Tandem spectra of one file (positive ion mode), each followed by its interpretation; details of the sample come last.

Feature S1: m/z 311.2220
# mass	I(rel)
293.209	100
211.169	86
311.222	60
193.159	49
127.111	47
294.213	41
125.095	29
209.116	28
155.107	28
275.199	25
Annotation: Ion formula C18H31O4+; adduct and structure open. (p = 0.99). Eluted at 232 s.
Peak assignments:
- m/z 311.222 precursor
- m/z 293.209 C18H29O3+
- m/z 275.199 C18H27O2+
- m/z 211.169 C13H23O2+
- m/z 209.116 C12H17O3+
- m/z 193.159 C13H21O+
- m/z 155.107 C9H15O2+
- m/z 127.111 C8H15O+
- m/z 125.095 C8H13O+

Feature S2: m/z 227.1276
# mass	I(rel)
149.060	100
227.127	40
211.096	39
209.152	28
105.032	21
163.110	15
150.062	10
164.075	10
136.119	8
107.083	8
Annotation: Ion formula C12H19O4+; adduct and structure open. (p = 0.96). Eluted at 227 s.
Peak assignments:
- m/z 227.127 precursor
- m/z 211.096 C11H15O4+
- m/z 149.060 C9H9O2+
Candidates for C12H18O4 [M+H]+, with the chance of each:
- Senkyunolide N, CCCCC1OC(=O)C2=C1CCC(O)C2O: 0.13
- Chloriolide, CC1CCCC(O)C=CC(O)C=CC(=O)O1: 0.04
- none of these: 0.83

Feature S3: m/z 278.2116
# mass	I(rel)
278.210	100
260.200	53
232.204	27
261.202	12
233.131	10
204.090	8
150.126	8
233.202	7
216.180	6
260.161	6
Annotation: Ion formula C17H28NO2+; adduct and structure open. (p = 0.99). Eluted at 244 s.
Peak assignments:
- m/z 278.210 precursor
- m/z 260.200 C17H26NO+
- m/z 232.204 C16H26N+

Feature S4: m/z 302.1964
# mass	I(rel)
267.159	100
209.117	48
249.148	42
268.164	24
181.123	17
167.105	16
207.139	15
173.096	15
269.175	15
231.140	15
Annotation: C15H28NO5+; most likely C15H24O5 as [M+NH4]+. No structure assigned. (p = 0.90). Eluted at 192 s.
Peak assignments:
- m/z 267.159 C15H23O4+
- m/z 249.148 C15H21O3+
- m/z 209.117 C12H17O3+
- m/z 181.123 C11H17O2+
- m/z 173.096 C12H13O+
- m/z 167.105 C10H15O2+

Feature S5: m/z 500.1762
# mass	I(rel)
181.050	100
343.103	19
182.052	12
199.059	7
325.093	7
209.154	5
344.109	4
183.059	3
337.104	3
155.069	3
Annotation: C22H30NO12+; most likely C22H26O12 as [M+NH4]+. No structure assigned. Likely class: Tannins. (p = 0.96). Eluted at 175 s.
Peak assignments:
- m/z 343.103 C15H19O9+
- m/z 209.154 C13H21O2+
- m/z 199.059 C9H11O5+
- m/z 181.050 C9H9O4+
Candidates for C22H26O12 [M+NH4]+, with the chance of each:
- 4-Hydroxy-2-methoxyphenol 1-O-(6-O-syringoyl)glucoside, COc1cc(O)ccc1OC1OC(COC(=O)c2cc(OC)c(O)c(OC)c2)C(O)C(O)C1O: 0.23
- COc1cc(OC2OC(COC(=O)c3cc(OC)c(O)c(OC)c3)C(O)C(O)C2O)ccc1O: 0.12
- none of these: 0.65

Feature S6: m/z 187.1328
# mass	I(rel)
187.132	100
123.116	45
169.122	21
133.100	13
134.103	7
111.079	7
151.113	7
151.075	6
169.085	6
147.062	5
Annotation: Ion formula C10H19O3+; adduct and structure open. (p = 0.98). Eluted at 215 s.
Peak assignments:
- m/z 187.132 precursor
- m/z 169.122 C10H17O2+
- m/z 133.100 C10H13+
- m/z 123.116 C9H15+
- m/z 111.079 C7H11O+
Candidates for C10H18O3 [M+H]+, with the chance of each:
- 4-ethyl-6-(2-hydroxyethyl)-3-methyloxan-2-one, CCC1CC(CCO)OC(=O)C1C: 0.07
- 3-butyl-6-(hydroxymethyl)oxan-2-one, CCCCC1CCC(CO)OC1=O: 0.06
- none of these: 0.87

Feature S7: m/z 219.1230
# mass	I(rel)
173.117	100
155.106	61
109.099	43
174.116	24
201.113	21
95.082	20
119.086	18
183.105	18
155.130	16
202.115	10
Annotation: Ion formula C10H19O5+; adduct and structure open. (p = 0.99). Eluted at 173 s.
Peak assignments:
- m/z 173.117 C9H17O3+
- m/z 155.106 C9H15O2+

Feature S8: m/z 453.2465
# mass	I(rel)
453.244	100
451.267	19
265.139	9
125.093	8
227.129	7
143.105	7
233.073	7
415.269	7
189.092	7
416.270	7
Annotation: No confident match or formula. Eluted at 286 s.

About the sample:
Sample origin: Homo sapiens
MS platform: maXis
Study design: Surface skin metabolomics of surfers sampled at different body sites, plus a surfboard sample. Volunteers were each swabbed at nine body sites. The design allows comparison of body sites.
Preparation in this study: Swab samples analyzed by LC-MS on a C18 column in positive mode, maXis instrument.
This injection: method: C18 column, positive mode, maXis; material: skin swab, foot
Data set: Surferbiome London
Keywords: surferbiome, american gut
Accession: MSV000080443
